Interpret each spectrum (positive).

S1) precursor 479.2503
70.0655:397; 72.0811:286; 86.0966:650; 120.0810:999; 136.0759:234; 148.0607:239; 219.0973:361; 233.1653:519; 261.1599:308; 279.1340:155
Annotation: C23H35N4O7+; most likely C23H34N4O7 as [M+H]+. No structure assigned. RT = 1.9 min.
Peak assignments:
  m/z 70.0655 C4H8N+
  m/z 72.0811 C4H10N+
  m/z 86.0966 C5H12N+
  m/z 120.0810 C8H10N+
  m/z 136.0759 C8H10NO+
  m/z 148.0607 C5H10NO4+
  m/z 219.0973 C8H15N2O5+
  m/z 233.1653 C14H21N2O+
  m/z 261.1599 C15H21N2O2+
  m/z 279.1340 C14H19N2O4+

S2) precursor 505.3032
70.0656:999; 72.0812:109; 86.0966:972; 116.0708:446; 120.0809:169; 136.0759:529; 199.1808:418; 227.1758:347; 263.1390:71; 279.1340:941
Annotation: C26H41N4O6+; most likely C26H40N4O6 as [M+H]+. No structure assigned. RT = 2.1 min.
Peak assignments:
  m/z 70.0656 C4H8N+
  m/z 72.0812 C4H10N+
  m/z 86.0966 C5H12N+
  m/z 116.0708 C5H10NO2+
  m/z 120.0809 C8H10N+
  m/z 136.0759 C8H10NO+
  m/z 199.1808 C11H23N2O+
  m/z 227.1758 C12H23N2O2+
  m/z 263.1390 C14H19N2O3+
  m/z 279.1340 C14H19N2O4+

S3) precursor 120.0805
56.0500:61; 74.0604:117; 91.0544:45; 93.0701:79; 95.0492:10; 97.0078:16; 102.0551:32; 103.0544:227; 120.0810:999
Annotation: Ion formula C8H10N+; adduct and structure open. Possibly formed in the source. RT = 1.8 min.
Peak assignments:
  m/z 56.0500 C3H6N+ loss of C5H4
  m/z 91.0544 C7H7+ loss of CH3N
  m/z 93.0701 C7H9+ loss of HCN
  m/z 103.0544 C8H7+ loss of NH3
  m/z 120.0810 C8H10N+ (precursor)

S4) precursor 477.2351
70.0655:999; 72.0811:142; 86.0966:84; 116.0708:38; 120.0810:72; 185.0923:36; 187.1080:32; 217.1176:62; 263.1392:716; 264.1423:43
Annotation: C23H33N4O7+; most likely C23H32N4O7 as [M+H]+. No structure assigned. Class: Carboxylic acids and derivatives. RT = 2.0 min.
Peak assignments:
  m/z 70.0655 C4H8N+
  m/z 72.0811 C4H10N+
  m/z 86.0966 C5H12N+
  m/z 120.0810 C8H10N+
  m/z 217.1176 C9H17N2O4+
  m/z 263.1392 C14H19N2O3+
Candidates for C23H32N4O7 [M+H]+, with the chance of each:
  0.15 CC(C)C(N)C(=O)NC(CC(=O)O)C(=O)N1CCCC1C(=O)NC(Cc1ccccc1)C(=O)O (in silico)
  0.03 CC(C)C(NC(=O)C(N)CC(=O)O)C(=O)N1CCCC1C(=O)NC(Cc1ccccc1)C(=O)O (in silico)
  0.82 none of these

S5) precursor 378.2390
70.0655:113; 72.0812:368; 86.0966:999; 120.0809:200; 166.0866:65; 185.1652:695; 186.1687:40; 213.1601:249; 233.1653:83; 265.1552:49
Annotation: C20H32N3O4+; most likely C20H31N3O4 as [M+H]+. No structure assigned. Class: Polypeptides. RT = 2.2 min.
Peak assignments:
  m/z 70.0655 C4H8N+
  m/z 72.0812 C4H10N+
  m/z 86.0966 C5H12N+
  m/z 120.0809 C8H10N+
  m/z 166.0866 C9H12NO2+
  m/z 185.1652 C10H21N2O+ loss of C10H11NO3
  m/z 213.1601 C11H21N2O2+ loss of C9H11NO2
  m/z 233.1653 C14H21N2O+ loss of C6H11NO3
  m/z 265.1552 C14H21N2O3+ loss of C6H11NO
Candidates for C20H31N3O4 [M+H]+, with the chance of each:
  0.44 Ile-Val-Phe, CCC(C)C(N)C(=O)NC(C(=O)NC(Cc1ccccc1)C(=O)O)C(C)C
  0.04 Leu-Val-Phe, CC(C)CC(N)C(=O)NC(C(=O)NC(Cc1ccccc1)C(=O)O)C(C)C
  0.03 Val-Ile-Phe, CCC(C)C(NC(=O)C(N)C(C)C)C(=O)NC(Cc1ccccc1)C(=O)O
  0.49 none of these

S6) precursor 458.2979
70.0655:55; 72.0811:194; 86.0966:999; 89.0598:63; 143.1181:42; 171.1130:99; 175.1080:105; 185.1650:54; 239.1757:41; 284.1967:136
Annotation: C21H40N5O6+; most likely C21H39N5O6 as [M+H]+. No structure assigned. RT = 2.0 min.
Peak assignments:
  m/z 70.0655 C4H8N+
  m/z 72.0811 C4H10N+
  m/z 86.0966 C5H12N+
  m/z 143.1181 C7H15N2O+
  m/z 171.1130 C8H15N2O2+
  m/z 175.1080 C7H15N2O3+
  m/z 185.1650 C10H21N2O+
  m/z 239.1757 C13H23N2O2+
  m/z 284.1967 C14H26N3O3+ loss of C7H14N2O3

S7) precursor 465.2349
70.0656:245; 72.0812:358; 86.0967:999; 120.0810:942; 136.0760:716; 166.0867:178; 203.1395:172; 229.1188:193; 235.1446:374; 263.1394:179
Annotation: C22H33N4O7+; most likely C22H32N4O7 as [M+H]+. No structure assigned. RT = 2.0 min.
Peak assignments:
  m/z 70.0656 C4H8N+
  m/z 72.0812 C4H10N+
  m/z 86.0967 C5H12N+
  m/z 120.0810 C8H10N+
  m/z 136.0760 C8H10NO+
  m/z 166.0867 C9H12NO2+
  m/z 203.1395 C9H19N2O3+
  m/z 229.1188 C10H17N2O4+
  m/z 235.1446 C13H19N2O2+
  m/z 263.1394 C14H19N2O3+

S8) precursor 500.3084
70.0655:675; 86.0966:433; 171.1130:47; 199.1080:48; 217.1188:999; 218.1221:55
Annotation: Ion formula C23H42N5O7+; adduct and structure open. Class: Polypeptides. RT = 2.0 min.
Peak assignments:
  m/z 70.0655 C4H8N+
  m/z 86.0966 C5H12N+
  m/z 171.1130 C8H15N2O2+
  m/z 199.1080 C9H15N2O3+
  m/z 217.1188 C9H17N2O4+

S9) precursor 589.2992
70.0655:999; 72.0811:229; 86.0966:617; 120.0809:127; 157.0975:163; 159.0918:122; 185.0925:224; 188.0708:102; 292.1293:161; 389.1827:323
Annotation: C28H41N6O8+; most likely C28H40N6O8 as [M+H]+. No structure assigned. Class: Polypeptides. RT = 2.1 min.
Peak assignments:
  m/z 70.0655 C4H8N+
  m/z 72.0811 C4H10N+
  m/z 86.0966 C5H12N+
  m/z 120.0809 C8H10N+
  m/z 157.0975 C7H13N2O2+
  m/z 159.0918 C10H11N2+
  m/z 185.0925 C8H13N2O3+
  m/z 188.0708 C11H10NO2+
  m/z 292.1293 C14H18N3O4+
  m/z 389.1827 C19H25N4O5+

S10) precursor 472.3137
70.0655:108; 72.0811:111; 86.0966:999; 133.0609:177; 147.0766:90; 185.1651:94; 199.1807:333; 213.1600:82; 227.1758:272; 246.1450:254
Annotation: C22H42N5O6+; most likely C22H41N5O6 as [M+H]+. No structure assigned. Class: Polypeptides. RT = 1.8 min.
Peak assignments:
  m/z 70.0655 C4H8N+
  m/z 72.0811 C4H10N+
  m/z 86.0966 C5H12N+
  m/z 133.0609 C4H9N2O3+
  m/z 147.0766 C5H11N2O3+
  m/z 185.1651 C10H21N2O+
  m/z 199.1807 C11H23N2O+
  m/z 213.1600 C11H21N2O2+
  m/z 227.1758 C12H23N2O2+
  m/z 246.1450 C10H20N3O4+

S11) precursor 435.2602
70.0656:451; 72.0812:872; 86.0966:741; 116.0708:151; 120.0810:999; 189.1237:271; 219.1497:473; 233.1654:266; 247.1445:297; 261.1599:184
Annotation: C22H35N4O5+; most likely C22H34N4O5 as [M+H]+. No structure assigned. Class: Polypeptides. RT = 2.0 min.
Peak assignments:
  m/z 70.0656 C4H8N+
  m/z 72.0812 C4H10N+
  m/z 86.0966 C5H12N+
  m/z 116.0708 C5H10NO2+
  m/z 120.0810 C8H10N+
  m/z 189.1237 C8H17N2O3+
  m/z 219.1497 C13H19N2O+
  m/z 233.1654 C14H21N2O+
  m/z 247.1445 C14H19N2O2+ loss of C8H16N2O3
  m/z 261.1599 C15H21N2O2+ loss of C7H14N2O3

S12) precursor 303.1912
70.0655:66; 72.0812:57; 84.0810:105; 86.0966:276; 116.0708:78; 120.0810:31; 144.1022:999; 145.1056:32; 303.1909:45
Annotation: Level 3: related to the [M+H]+ ion of H-Leu-Ile-OH, CCC(C)C(NC(=O)C(N)CC(C)C)C(=O)O, with +C2H2O2 (+58.0055 Da). That gives C14H26N2O5 ([M+H]+). The link is tentative. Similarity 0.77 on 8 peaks. RT = 1.9 min.
Peak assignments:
  m/z 70.0655 C4H8N+
  m/z 72.0812 C4H10N+
  m/z 84.0810 C5H10N+
  m/z 86.0966 C5H12N+
  m/z 116.0708 C5H10NO2+ loss of C9H17NO3
  m/z 120.0810 C8H10N+ loss of C6H17NO5
  m/z 144.1022 C7H14NO2+ loss of C7H13NO3
  m/z 303.1909 C14H27N2O5+ (precursor)

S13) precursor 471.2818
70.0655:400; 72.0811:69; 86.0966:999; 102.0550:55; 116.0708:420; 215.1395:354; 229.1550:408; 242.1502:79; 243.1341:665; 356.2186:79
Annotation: C22H39N4O7+; most likely C22H38N4O7 as [M+H]+. No structure assigned. RT = 2.2 min.
Peak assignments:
  m/z 70.0655 C4H8N+
  m/z 72.0811 C4H10N+
  m/z 86.0966 C5H12N+
  m/z 102.0550 C4H8NO2+
  m/z 116.0708 C5H10NO2+
  m/z 215.1395 C10H19N2O3+
  m/z 229.1550 C11H21N2O3+
  m/z 242.1502 C11H20N3O3+
  m/z 243.1341 C11H19N2O4+
  m/z 356.2186 C17H30N3O5+ loss of C5H9NO2

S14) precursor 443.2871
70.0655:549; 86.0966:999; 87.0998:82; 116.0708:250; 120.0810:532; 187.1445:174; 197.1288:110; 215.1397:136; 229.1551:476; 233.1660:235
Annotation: C21H39N4O6+; most likely C21H38N4O6 as [M+H]+. No structure assigned. RT = 2.1 min.
Peak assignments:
  m/z 70.0655 C4H8N+
  m/z 86.0966 C5H12N+
  m/z 116.0708 C5H10NO2+
  m/z 120.0810 C8H10N+
  m/z 187.1445 C9H19N2O2+
  m/z 197.1288 C10H17N2O2+
  m/z 215.1397 C10H19N2O3+
  m/z 229.1551 C11H21N2O3+
  m/z 233.1660 C14H21N2O+

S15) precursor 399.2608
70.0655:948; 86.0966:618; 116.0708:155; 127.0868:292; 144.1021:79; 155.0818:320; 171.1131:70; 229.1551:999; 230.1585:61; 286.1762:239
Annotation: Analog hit: diprotin A | CCC(C)C(N)C(=O)N1CCCC1C(=O)NC(C(=O)O)C(C)CC | [M+H]+ | delta +57.0215 | +C2H3NO. Likely C19H34N4O5, observed as [M+H]+. The scaffold is a hypothesis. RT = 2.0 min.
Peak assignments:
  m/z 70.0655 C4H8N+
  m/z 86.0966 C5H12N+
  m/z 116.0708 C5H10NO2+
  m/z 127.0868 C6H11N2O+
  m/z 155.0818 C7H11N2O2+
  m/z 229.1551 C11H21N2O3+ loss of C8H14N2O2
  m/z 286.1762 C13H24N3O4+ loss of C6H11NO

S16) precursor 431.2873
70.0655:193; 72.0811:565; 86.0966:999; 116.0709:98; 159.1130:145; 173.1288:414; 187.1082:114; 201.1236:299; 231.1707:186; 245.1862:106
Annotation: C20H39N4O6+; most likely C20H38N4O6 as [M+H]+. No structure assigned. RT = 2.2 min.
Peak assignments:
  m/z 70.0655 C4H8N+
  m/z 72.0811 C4H10N+
  m/z 86.0966 C5H12N+
  m/z 116.0709 C5H10NO2+
  m/z 159.1130 C7H15N2O2+
  m/z 173.1288 C8H17N2O2+
  m/z 187.1082 C8H15N2O3+
  m/z 201.1236 C9H17N2O3+
  m/z 231.1707 C11H23N2O3+
  m/z 245.1862 C12H25N2O3+ loss of C8H14N2O3

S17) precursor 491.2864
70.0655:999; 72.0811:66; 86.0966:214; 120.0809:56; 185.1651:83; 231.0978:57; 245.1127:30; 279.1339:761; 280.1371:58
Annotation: C25H39N4O6+; most likely C25H38N4O6 as [M+H]+. No structure assigned. RT = 1.9 min.
Peak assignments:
  m/z 70.0655 C4H8N+
  m/z 72.0811 C4H10N+
  m/z 86.0966 C5H12N+
  m/z 120.0809 C8H10N+
  m/z 185.1651 C10H21N2O+
  m/z 231.0978 C9H15N2O5+
  m/z 279.1339 C14H19N2O4+
Candidates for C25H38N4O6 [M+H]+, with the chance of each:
  0.08 CCC(C)C(N)C(=O)NC(C(=O)N1CCCC1C(=O)NC(Cc1ccc(O)cc1)C(=O)O)C(C)C (in silico)
  0.03 CCC(C)C(NC(=O)C(N)C(C)C)C(=O)N1CCCC1C(=O)NC(Cc1ccc(O)cc1)C(=O)O (in silico)
  0.89 none of these

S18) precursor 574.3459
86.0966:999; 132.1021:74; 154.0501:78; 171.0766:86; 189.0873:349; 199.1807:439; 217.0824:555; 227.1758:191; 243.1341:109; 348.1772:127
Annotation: C26H48N5O9+; most likely C26H47N5O9 as [M+H]+. No structure assigned. RT = 2.1 min.
Peak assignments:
  m/z 86.0966 C5H12N+
  m/z 132.1021 C6H14NO2+
  m/z 154.0501 C7H8NO3+
  m/z 171.0766 C7H11N2O3+
  m/z 189.0873 C7H13N2O4+
  m/z 199.1807 C11H23N2O+
  m/z 217.0824 C8H13N2O5+
  m/z 227.1758 C12H23N2O2+
  m/z 243.1341 C11H19N2O4+
  m/z 348.1772 C14H26N3O7+

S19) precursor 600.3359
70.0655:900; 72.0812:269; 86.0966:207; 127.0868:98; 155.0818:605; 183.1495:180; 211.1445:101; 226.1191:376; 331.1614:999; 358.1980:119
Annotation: C26H46N7O9+; most likely C26H45N7O9 as [M+H]+. No structure assigned. RT = 1.8 min.
Peak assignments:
  m/z 70.0655 C4H8N+
  m/z 72.0812 C4H10N+
  m/z 86.0966 C5H12N+
  m/z 127.0868 C6H11N2O+
  m/z 155.0818 C7H11N2O2+
  m/z 183.1495 C10H19N2O+
  m/z 211.1445 C11H19N2O2+
  m/z 226.1191 C10H16N3O3+
  m/z 331.1614 C13H23N4O6+
  m/z 358.1980 C16H28N3O6+

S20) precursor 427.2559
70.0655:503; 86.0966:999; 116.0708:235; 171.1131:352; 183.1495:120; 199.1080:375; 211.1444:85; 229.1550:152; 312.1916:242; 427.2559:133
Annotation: C20H35N4O6+; most likely C20H34N4O6 as [M+H]+. No structure assigned. Class: Polypeptides. RT = 1.7 min.
Peak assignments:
  m/z 70.0655 C4H8N+
  m/z 86.0966 C5H12N+
  m/z 116.0708 C5H10NO2+
  m/z 171.1131 C8H15N2O2+
  m/z 183.1495 C10H19N2O+
  m/z 199.1080 C9H15N2O3+
  m/z 211.1444 C11H19N2O2+
  m/z 229.1550 C11H21N2O3+ loss of C9H14N2O3
  m/z 312.1916 C15H26N3O4+ loss of C5H9NO2
  m/z 427.2559 C20H35N4O6+ (precursor)
Candidates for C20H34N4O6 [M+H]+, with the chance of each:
  0.07 CCC(C)C(NC(=O)C1CCCN1C(=O)C(N)C(C)O)C(=O)N1CCCC1C(=O)O (in silico)
  0.06 CC(C)CC(NC(=O)C1CCCN1C(=O)C(N)C(C)O)C(=O)N1CCCC1C(=O)O (in silico)
  0.87 none of these

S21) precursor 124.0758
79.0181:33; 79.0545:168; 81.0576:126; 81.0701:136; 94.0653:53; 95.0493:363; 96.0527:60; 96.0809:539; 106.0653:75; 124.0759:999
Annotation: Ion formula C7H10NO+; adduct and structure open. RT = 1.7 min.
Peak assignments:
  m/z 79.0181 C5H3O+ loss of C2H7N
  m/z 79.0545 C6H7+ loss of CH3NO
  m/z 81.0701 C6H9+ loss of HNCO
  m/z 94.0653 C6H8N+ loss of CH2O
  m/z 95.0493 C6H7O+ loss of CH3N
  m/z 96.0809 C6H10N+ loss of CO
  m/z 106.0653 C7H8N+ loss of H2O
  m/z 124.0759 C7H10NO+ (precursor)

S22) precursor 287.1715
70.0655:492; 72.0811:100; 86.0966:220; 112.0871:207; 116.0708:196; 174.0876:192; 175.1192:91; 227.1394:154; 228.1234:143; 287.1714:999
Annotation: C12H23N4O4+; most likely C12H22N4O4 as [M+H]+. No structure assigned. Class: Carboxylic acids and derivatives. RT = 1.8 min.
Peak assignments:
  m/z 70.0655 C4H8N+
  m/z 72.0811 C4H10N+
  m/z 86.0966 C5H12N+
  m/z 112.0871 C5H10N3+ loss of C7H13NO4
  m/z 116.0708 C5H10NO2+ loss of C7H13N3O2
  m/z 174.0876 C6H12N3O3+ loss of C6H11NO
  m/z 175.1192 C6H15N4O2+ loss of C6H8O2
  m/z 227.1394 C11H19N2O3+ loss of CH4N2O
  m/z 228.1234 C11H18NO4+ loss of CH5N3
  m/z 287.1714 C12H23N4O4+ (precursor)

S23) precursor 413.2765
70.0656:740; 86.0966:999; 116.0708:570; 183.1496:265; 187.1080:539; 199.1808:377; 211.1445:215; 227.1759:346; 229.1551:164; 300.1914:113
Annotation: C20H37N4O5+; most likely C20H36N4O5 as [M+H]+. No structure assigned. Class: Polypeptides. RT = 1.9 min.
Peak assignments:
  m/z 70.0656 C4H8N+
  m/z 86.0966 C5H12N+
  m/z 116.0708 C5H10NO2+
  m/z 183.1496 C10H19N2O+
  m/z 187.1080 C8H15N2O3+
  m/z 199.1808 C11H23N2O+
  m/z 211.1445 C11H19N2O2+
  m/z 227.1759 C12H23N2O2+ loss of C8H14N2O3
  m/z 229.1551 C11H21N2O3+ loss of C9H16N2O2
  m/z 300.1914 C14H26N3O4+ loss of C6H11NO
Candidates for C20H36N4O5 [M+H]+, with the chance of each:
  0.18 CC(C)CC(N)C(=O)NC(CC(C)C)C(=O)NC(C)C(=O)N1CCCC1C(=O)O
  0.04 CCC(C)C(N)C(=O)NC(CC(C)C)C(=O)NC(C)C(=O)N1CCCC1C(=O)O
  0.04 CCC(C)C(NC(=O)C(N)CC(C)C)C(=O)NC(C)C(=O)N1CCCC1C(=O)O (in silico)
  0.74 none of these

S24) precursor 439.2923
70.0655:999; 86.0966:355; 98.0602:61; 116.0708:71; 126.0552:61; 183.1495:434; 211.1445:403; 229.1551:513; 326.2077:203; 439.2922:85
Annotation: C22H39N4O5+; most likely C22H38N4O5 as [M+H]+. No structure assigned. Class: Polypeptides. RT = 2.1 min.
Peak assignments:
  m/z 70.0655 C4H8N+
  m/z 86.0966 C5H12N+
  m/z 98.0602 C5H8NO+
  m/z 116.0708 C5H10NO2+
  m/z 126.0552 C6H8NO2+
  m/z 183.1495 C10H19N2O+
  m/z 211.1445 C11H19N2O2+
  m/z 229.1551 C11H21N2O3+
  m/z 326.2077 C16H28N3O4+ loss of C6H11NO
  m/z 439.2922 C22H39N4O5+ (precursor)
Candidates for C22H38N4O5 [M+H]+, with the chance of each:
  0.04 CC(C)CC(N)C(=O)N1CCCC1C(=O)N1CCCC1C(=O)NC(CC(C)C)C(=O)O
  0.04 CCC(C)C(NC(=O)C1CCCN1C(=O)C1CCCN1C(=O)C(N)CC(C)C)C(=O)O (in silico)
  0.03 CCC(C)C(N)C(=O)N1CCCC1C(=O)N1CCCC1C(=O)NC(C(=O)O)C(C)CC (in silico)
  0.03 CCC(C)C(N)C(=O)N1CCCC1C(=O)N1CCCC1C(=O)NC(CC(C)C)C(=O)O (in silico)
  0.86 none of these

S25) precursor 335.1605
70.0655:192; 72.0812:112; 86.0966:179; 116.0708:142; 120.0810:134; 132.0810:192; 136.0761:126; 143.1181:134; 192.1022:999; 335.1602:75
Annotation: C17H23N2O5+; most likely C17H22N2O5 as [M+H]+. No structure assigned. Class: Carboxylic acids and derivatives. RT = 1.9 min.
Peak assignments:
  m/z 70.0655 C4H8N+
  m/z 72.0812 C4H10N+
  m/z 86.0966 C5H12N+
  m/z 116.0708 C5H10NO2+
  m/z 120.0810 C8H10N+
  m/z 132.0810 C9H10N+
  m/z 136.0761 C8H10NO+ loss of C9H13NO4
  m/z 143.1181 C7H15N2O+ loss of C10H8O4
  m/z 192.1022 C11H14NO2+ loss of C6H9NO3
  m/z 335.1602 C17H23N2O5+ (precursor)

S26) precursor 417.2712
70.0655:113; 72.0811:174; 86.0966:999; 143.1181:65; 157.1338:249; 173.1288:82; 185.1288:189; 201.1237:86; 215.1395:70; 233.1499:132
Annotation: C19H37N4O6+; most likely C19H36N4O6 as [M+H]+. No structure assigned. Class: Polypeptides. RT = 1.7 min.
Peak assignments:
  m/z 70.0655 C4H8N+
  m/z 72.0811 C4H10N+
  m/z 86.0966 C5H12N+
  m/z 143.1181 C7H15N2O+
  m/z 157.1338 C8H17N2O+
  m/z 173.1288 C8H17N2O2+
  m/z 185.1288 C9H17N2O2+
  m/z 201.1237 C9H17N2O3+
  m/z 215.1395 C10H19N2O3+
  m/z 233.1499 C10H21N2O4+ loss of C9H16N2O2

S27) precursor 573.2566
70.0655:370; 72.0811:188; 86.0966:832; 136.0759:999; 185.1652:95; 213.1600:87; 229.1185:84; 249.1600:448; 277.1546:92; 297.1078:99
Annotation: C28H37N4O9+; most likely C28H36N4O9 as [M+H]+. No structure assigned. Class: Polypeptides. RT = 1.9 min.
Peak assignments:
  m/z 70.0655 C4H8N+
  m/z 72.0811 C4H10N+
  m/z 86.0966 C5H12N+
  m/z 136.0759 C8H10NO+
  m/z 185.1652 C10H21N2O+
  m/z 213.1600 C11H21N2O2+
  m/z 229.1185 C10H17N2O4+
  m/z 249.1600 C14H21N2O2+
  m/z 277.1546 C15H21N2O3+
  m/z 297.1078 C13H17N2O6+

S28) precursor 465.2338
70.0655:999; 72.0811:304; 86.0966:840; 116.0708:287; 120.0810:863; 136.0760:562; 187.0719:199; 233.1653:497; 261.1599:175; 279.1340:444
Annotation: C22H33N4O7+; most likely C22H32N4O7 as [M+H]+. No structure assigned. Class: Polypeptides. RT = 1.7 min.
Peak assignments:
  m/z 70.0655 C4H8N+
  m/z 72.0811 C4H10N+
  m/z 86.0966 C5H12N+
  m/z 116.0708 C5H10NO2+
  m/z 120.0810 C8H10N+
  m/z 136.0760 C8H10NO+
  m/z 187.0719 C7H11N2O4+
  m/z 233.1653 C14H21N2O+
  m/z 261.1599 C15H21N2O2+
  m/z 279.1340 C14H19N2O4+ loss of C8H14N2O3

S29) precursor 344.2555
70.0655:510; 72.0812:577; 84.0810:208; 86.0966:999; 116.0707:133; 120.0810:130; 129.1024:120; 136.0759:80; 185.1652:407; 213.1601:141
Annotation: C17H34N3O4+; most likely C17H33N3O4 as [M+H]+. No structure assigned. RT = 2.2 min.
Peak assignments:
  m/z 70.0655 C4H8N+
  m/z 72.0812 C4H10N+
  m/z 84.0810 C5H10N+
  m/z 86.0966 C5H12N+
  m/z 116.0707 C5H10NO2+
  m/z 120.0810 C8H10N+
  m/z 129.1024 C6H13N2O+
  m/z 136.0759 C8H10NO+
  m/z 185.1652 C10H21N2O+ loss of C7H13NO3
  m/z 213.1601 C11H21N2O2+ loss of C6H13NO2

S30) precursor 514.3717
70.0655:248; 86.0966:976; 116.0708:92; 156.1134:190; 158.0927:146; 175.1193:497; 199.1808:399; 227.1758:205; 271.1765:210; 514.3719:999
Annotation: Level 3: related to the [M+H]+ ion of leucylleucylarginine, CC(C)CC(N)C(=O)NC(CC(C)C)C(=O)NC(CCCN=C(N)N)C(=O)O, with +C6H11NO (+113.0841 Da). That gives C24H47N7O5 ([M+H]+). Most simply a leucine or isoleucine residue added, position undetermined. Treat the relationship as a lead only. RT = 1.7 min.
Peak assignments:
  m/z 70.0655 C4H8N+
  m/z 86.0966 C5H12N+
  m/z 116.0708 C5H10NO2+
  m/z 156.1134 C7H14N3O+
  m/z 158.0927 C6H12N3O2+
  m/z 175.1193 C6H15N4O2+
  m/z 199.1808 C11H23N2O+
  m/z 227.1758 C12H23N2O2+
  m/z 271.1765 C12H23N4O3+
  m/z 514.3719 C24H48N7O5+ (precursor)

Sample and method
Source given for the study: environmental samples
MS platform: Q Exactive
Study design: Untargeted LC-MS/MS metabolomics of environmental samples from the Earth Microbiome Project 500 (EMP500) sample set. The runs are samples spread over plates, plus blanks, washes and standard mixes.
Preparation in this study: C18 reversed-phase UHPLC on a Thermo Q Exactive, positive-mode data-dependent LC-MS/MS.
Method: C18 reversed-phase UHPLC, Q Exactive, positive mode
Project: EMP 500 Metabolomics
Tags: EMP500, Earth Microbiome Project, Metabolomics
